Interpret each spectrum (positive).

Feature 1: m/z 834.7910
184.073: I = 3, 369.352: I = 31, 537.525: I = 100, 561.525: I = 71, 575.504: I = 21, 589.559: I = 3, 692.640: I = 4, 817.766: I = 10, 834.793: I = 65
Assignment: Ion C53H104NO5+, likely [M+NH4]+ of C53H100O5; structure open. Class: Glycerolipids. Confidence 0.92. RT = 650 s.
Peak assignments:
  834.793 = precursor
  817.766 = C53H101O5+ (NH3 lost)
  561.525 = C37H69O3+
  537.525 = C35H69O3+
  369.352 = C27H45+

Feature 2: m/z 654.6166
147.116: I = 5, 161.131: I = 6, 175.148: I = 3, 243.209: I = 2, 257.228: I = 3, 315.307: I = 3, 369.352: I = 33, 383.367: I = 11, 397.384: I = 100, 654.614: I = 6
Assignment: Ion C44H80NO2+, likely [M+NH4]+ of C44H76O2; structure open. Class: Steroids and steroid derivatives. Confidence 0.99. RT = 652 s.
Peak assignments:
  654.614 = precursor
  397.384 = C29H49+
  383.367 = C28H47+
  369.352 = C27H45+
  161.131 = C12H17+
  147.116 = C11H15+
Ranked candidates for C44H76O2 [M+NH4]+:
  CCCCCC=CCCCCCCCC(=O)OC1CCC2(C)C(=CCC3C2CCC2(C)C(C(C)CCC(CC)C(C)C)CCC32)C1 (45%)
  other (55%)

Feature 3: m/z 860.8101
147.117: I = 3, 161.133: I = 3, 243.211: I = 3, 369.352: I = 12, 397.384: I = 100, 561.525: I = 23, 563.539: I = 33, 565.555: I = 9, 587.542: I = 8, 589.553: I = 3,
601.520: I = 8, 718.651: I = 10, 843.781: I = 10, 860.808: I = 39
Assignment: Best ion formula, uncertain: C55H106NO5+. RT = 652 s.
Peak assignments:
  860.808 = precursor
  843.781 = C55H103O5+ (NH3 lost)
  718.651 = C46H86O5+•
  587.542 = C39H71O3+
  565.555 = C37H73O3+
  563.539 = C37H71O3+
  561.525 = C37H69O3+
  397.384 = C29H49+
  369.352 = C27H45+

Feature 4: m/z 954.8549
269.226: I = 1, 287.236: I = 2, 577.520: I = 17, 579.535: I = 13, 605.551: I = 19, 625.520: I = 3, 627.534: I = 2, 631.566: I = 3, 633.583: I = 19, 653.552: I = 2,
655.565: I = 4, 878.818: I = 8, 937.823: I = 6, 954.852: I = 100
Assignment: The ion is C61H112NO6+. Class: Glycerolipids. Confidence 1.00. RT = 653 s.
Peak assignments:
  954.852 = precursor
  937.823 = C61H109O6+ (NH3 lost)
  878.818 = C55H108NO6+ (C6H4 lost)
  655.565 = C43H75O4+
  653.552 = C43H73O4+
  633.583 = C41H77O4+
  631.566 = C41H75O4+
  627.534 = C41H71O4+
  625.520 = C41H69O4+
  605.551 = C39H73O4+
  579.535 = C37H71O4+
  577.520 = C37H69O4+
  287.236 = C20H31O+
  269.226 = C20H29+

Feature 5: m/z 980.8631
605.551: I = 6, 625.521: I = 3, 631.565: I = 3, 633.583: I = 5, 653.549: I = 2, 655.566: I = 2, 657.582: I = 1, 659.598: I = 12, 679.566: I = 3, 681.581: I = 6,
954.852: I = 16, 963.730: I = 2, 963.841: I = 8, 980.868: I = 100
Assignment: The ion is C63H114NO6+. Class: Glycerolipids. Confidence 0.99. RT = 653 s.
Peak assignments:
  980.868 = precursor
  963.841 = C63H111O6+ (NH3 lost)
  954.852 = C61H112NO6+ (C2H2 lost)
  681.581 = C45H77O4+
  679.566 = C45H75O4+
  659.598 = C43H79O4+
  657.582 = C43H77O4+
  655.566 = C43H75O4+
  653.549 = C43H73O4+
  633.583 = C41H77O4+
  631.565 = C41H75O4+
  625.521 = C41H69O4+
  605.551 = C39H73O4+

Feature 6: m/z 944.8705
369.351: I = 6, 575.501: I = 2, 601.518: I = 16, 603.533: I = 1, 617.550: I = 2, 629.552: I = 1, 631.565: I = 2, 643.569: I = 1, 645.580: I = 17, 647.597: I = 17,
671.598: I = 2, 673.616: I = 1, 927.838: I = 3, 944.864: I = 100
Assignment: Ion C60H114NO6+, likely [M+NH4]+ of C60H110O6; structure open. Class: Glycerolipids. Confidence 0.99. RT = 664 s.
Peak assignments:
  944.864 = precursor
  927.838 = C60H111O6+ (NH3 lost)
  673.616 = C44H81O4+
  671.598 = C44H79O4+
  647.597 = C42H79O4+
  645.580 = C42H77O4+
  643.569 = C42H75O4+
  631.565 = C41H75O4+
  629.552 = C41H73O4+
  617.550 = C40H73O4+
  603.533 = C39H71O4+
  601.518 = C39H69O4+
  575.501 = C37H67O4+
  369.351 = C27H45+

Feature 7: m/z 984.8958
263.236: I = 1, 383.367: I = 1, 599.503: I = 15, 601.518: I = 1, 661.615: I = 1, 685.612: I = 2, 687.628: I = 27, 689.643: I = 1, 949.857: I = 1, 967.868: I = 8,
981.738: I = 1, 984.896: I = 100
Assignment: [M+NH4]+ of TG 60:4, C63H114O6 (rule-based lipid annotation). RT = 674 s.
Peak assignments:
  984.896 = precursor
  967.868 = C63H115O6+ (NH3 lost)
  687.628 = C45H83O4+
  685.612 = C45H81O4+
  599.503 = C39H67O4+
  383.367 = C28H47+

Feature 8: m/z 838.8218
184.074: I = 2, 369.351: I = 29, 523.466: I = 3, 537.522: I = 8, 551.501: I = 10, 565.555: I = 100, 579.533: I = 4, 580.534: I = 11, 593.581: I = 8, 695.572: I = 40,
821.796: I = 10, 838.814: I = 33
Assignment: Ion C53H108NO5+, likely [M+NH4]+ of C53H104O5; structure open. Class: Glycerolipids. Confidence 0.96. RT = 675 s.
Peak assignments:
  838.814 = precursor
  821.796 = C53H105O5+ (NH3 lost)
  593.581 = C39H77O3+
  565.555 = C37H73O3+
  537.522 = C35H69O3+
  369.351 = C27H45+

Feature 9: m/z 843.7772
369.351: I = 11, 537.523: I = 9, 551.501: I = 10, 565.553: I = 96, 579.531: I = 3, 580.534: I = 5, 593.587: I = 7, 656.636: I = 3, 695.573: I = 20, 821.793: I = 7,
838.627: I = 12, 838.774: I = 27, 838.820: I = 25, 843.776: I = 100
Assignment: Best ion formula, uncertain: C53H104NaO5+. RT = 675 s.
Peak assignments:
  843.776 = precursor
  593.587 = C39H77O3+
  565.553 = C37H73O3+
  537.523 = C35H69O3+

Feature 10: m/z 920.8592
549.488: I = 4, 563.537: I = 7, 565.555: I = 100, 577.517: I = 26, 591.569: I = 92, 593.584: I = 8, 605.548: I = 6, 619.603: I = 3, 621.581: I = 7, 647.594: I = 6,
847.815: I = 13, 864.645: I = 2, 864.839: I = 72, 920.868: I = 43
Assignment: Formula only (level 4): ion C58H114NO6+; adduct uncertain. RT = 676 s.
Peak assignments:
  920.868 = precursor
  864.839 = C55H110NO5+ (C3H4O lost)
  847.815 = C55H107O5+ (C3H7NO lost)
  647.594 = C42H79O4+
  621.581 = C40H77O4+
  605.548 = C39H73O4+
  593.584 = C39H77O3+
  591.569 = C39H75O3+
  577.517 = C37H69O4+
  565.555 = C37H73O3+
  563.537 = C37H71O3+
  549.488 = C35H65O4+

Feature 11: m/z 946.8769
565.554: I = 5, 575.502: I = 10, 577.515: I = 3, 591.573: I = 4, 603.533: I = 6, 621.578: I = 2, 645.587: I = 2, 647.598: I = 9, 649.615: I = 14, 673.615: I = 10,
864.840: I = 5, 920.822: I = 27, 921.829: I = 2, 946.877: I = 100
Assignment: triacylglycerol; TG 57:2; C60H112O6; [M+NH4]+. RT = 676 s.
Peak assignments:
  946.877 = precursor
  864.840 = C55H110NO5+ (C5H6O lost)
  673.615 = C44H81O4+
  649.615 = C42H81O4+
  647.598 = C42H79O4+
  621.578 = C40H77O4+
  603.533 = C39H71O4+
  591.573 = C39H75O3+
  577.515 = C37H69O4+
  575.502 = C37H67O4+
  565.554 = C37H73O3+

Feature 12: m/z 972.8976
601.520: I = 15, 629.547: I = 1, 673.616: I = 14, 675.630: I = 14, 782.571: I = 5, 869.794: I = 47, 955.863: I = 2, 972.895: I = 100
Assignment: triacylglycerol; TG 59:3; C62H114O6; [M+NH4]+. RT = 679 s.
Peak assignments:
  972.895 = precursor
  955.863 = C62H115O6+ (NH3 lost)
  869.794 = C57H105O5+
  675.630 = C44H83O4+
  673.616 = C44H81O4+
  601.520 = C39H69O4+

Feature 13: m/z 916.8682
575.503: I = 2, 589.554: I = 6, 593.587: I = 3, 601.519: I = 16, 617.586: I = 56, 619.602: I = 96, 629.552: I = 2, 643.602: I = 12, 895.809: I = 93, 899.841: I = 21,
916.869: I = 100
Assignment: Best ion formula, uncertain: C59H114NO5+. RT = 680 s.
Peak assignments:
  916.869 = precursor
  899.841 = C59H111O5+ (NH3 lost)
  643.602 = C43H79O3+
  619.602 = C41H79O3+
  617.586 = C41H77O3+
  589.554 = C39H73O3+

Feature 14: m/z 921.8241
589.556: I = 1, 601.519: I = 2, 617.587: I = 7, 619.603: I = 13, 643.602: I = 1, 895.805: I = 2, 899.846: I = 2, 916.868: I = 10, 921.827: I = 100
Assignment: Best ion formula, uncertain: C59H110NaO5+. RT = 681 s

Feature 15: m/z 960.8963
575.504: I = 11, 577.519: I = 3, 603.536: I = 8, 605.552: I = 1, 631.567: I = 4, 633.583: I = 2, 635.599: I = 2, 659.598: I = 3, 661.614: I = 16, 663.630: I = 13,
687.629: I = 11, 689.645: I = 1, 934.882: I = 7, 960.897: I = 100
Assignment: The ion is C61H118NO6+. Confidence 1.00. RT = 683 s.
Peak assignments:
  960.897 = precursor
  934.882 = C59H116NO6+ (C2H2 lost)
  689.645 = C45H85O4+
  687.629 = C45H83O4+
  663.630 = C43H83O4+
  661.614 = C43H81O4+
  659.598 = C43H79O4+
  635.599 = C41H79O4+
  633.583 = C41H77O4+
  631.567 = C41H75O4+
  605.552 = C39H73O4+
  603.536 = C39H71O4+
  577.519 = C37H69O4+
  575.504 = C37H67O4+

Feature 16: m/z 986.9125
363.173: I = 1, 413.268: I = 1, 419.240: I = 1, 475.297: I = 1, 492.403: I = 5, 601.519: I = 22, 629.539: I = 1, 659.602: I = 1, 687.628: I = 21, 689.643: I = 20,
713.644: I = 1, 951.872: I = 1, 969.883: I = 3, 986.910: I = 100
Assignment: The ion is C63H120NO6+. Confidence 1.00. RT = 689 s.
Peak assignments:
  986.910 = precursor
  969.883 = C63H117O6+ (NH3 lost)
  689.643 = C45H85O4+
  687.628 = C45H83O4+
  601.519 = C39H69O4+
  492.403 = C30H54NO4+
  413.268 = C26H37O4+

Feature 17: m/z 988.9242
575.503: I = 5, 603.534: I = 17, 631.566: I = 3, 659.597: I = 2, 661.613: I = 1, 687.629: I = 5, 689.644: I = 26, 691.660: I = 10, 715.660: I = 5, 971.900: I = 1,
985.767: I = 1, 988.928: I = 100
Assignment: Level 3: TG 60:2 | C63H118O6 | [M+NH4]+. Only the total of carbons and double bonds is known. RT = 702 s.
Peak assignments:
  988.928 = precursor
  715.660 = C47H87O4+
  691.660 = C45H87O4+
  689.644 = C45H85O4+
  687.629 = C45H83O4+
  661.613 = C43H81O4+
  659.597 = C43H79O4+
  631.566 = C41H75O4+
  603.534 = C39H71O4+
  575.503 = C37H67O4+

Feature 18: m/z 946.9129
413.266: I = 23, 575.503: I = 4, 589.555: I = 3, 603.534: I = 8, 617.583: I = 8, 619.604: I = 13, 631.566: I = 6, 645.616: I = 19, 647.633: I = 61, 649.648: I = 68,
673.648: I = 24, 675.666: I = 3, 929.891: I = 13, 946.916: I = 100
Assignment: Best ion formula, uncertain: C61H120NO5+. RT = 715 s.
Peak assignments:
  946.916 = precursor
  929.891 = C61H117O5+ (NH3 lost)
  675.666 = C45H87O3+
  673.648 = C45H85O3+
  649.648 = C43H85O3+
  647.633 = C43H83O3+
  645.616 = C43H81O3+
  619.604 = C41H79O3+
  617.583 = C41H77O3+
  589.555 = C39H73O3+

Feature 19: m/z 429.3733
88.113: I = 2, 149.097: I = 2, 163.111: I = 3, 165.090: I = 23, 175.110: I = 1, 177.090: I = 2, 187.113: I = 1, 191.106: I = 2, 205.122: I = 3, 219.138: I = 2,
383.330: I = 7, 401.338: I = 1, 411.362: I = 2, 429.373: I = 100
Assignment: Precursor ion composition C29H49O2+; no structure assigned. RT = 857 s.
Peak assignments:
  429.373 = precursor
  411.362 = C29H47O+ (H2O lost)
  401.338 = C27H45O2+ (C2H4 lost)
  383.330 = C27H43O+ (C2H6O lost)
  219.138 = C14H19O2+
  205.122 = C13H17O2+
  191.106 = C12H15O2+
  187.113 = C13H15O+
  177.090 = C11H13O2+
  165.090 = C10H13O2+
  163.111 = C11H15O+
  149.097 = C10H13O+

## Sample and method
This injection: run type: pooled QC
Project: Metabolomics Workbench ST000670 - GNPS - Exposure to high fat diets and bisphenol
